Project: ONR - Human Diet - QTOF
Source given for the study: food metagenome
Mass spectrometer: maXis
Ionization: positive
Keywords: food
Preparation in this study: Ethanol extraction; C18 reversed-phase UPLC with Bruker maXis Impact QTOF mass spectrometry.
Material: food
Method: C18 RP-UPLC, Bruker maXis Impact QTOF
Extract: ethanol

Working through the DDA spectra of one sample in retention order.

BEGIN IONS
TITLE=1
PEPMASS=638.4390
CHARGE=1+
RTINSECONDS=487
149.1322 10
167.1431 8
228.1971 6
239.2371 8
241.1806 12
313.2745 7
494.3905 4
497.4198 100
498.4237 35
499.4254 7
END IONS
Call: Peaks explained: 497.4198 C30H57O5+, 241.1806 C14H25O3+. The ion is C32H65NO9P+. Likely class: Glycerophospholipids.

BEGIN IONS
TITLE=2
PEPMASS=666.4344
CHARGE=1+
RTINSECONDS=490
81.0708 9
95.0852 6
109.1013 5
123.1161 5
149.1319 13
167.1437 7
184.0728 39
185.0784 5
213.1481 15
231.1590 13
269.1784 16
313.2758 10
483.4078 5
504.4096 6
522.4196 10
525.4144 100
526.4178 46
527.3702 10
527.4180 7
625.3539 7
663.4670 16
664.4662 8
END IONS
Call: Assigned ions: 525.4144 C31H57O6+, 231.1590 C12H23O4+, 213.1481 C12H21O3+, 184.0728 C5H15NO4P+. The ion is C33H65NO10P+.

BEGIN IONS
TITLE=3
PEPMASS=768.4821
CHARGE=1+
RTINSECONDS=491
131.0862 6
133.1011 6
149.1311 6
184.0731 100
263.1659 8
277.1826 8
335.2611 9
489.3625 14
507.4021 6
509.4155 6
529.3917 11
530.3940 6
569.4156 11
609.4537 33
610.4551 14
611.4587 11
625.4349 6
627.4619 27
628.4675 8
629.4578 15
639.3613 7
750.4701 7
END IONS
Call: The ion is C41H71NO10P+. Likely class: Glycerophospholipids.

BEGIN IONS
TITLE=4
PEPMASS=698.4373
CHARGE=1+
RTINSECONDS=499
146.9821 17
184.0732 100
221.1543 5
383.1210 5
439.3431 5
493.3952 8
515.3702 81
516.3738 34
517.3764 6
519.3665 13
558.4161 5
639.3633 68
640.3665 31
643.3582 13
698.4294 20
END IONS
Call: Fragment formulas: 639.3633 C32H57NaO9P+, 519.3665 C29H52NaO6+, 439.3431 C26H47O5+, 221.1543 C14H21O2+, 146.9821 C2H5NaO4P+. The ion is C35H66NNaO9P+.

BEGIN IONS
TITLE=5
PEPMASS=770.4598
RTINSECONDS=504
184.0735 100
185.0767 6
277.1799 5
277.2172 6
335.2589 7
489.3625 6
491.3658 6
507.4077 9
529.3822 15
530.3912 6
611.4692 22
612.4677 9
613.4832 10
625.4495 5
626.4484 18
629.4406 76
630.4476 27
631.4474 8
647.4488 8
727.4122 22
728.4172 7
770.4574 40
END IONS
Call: Unknown.
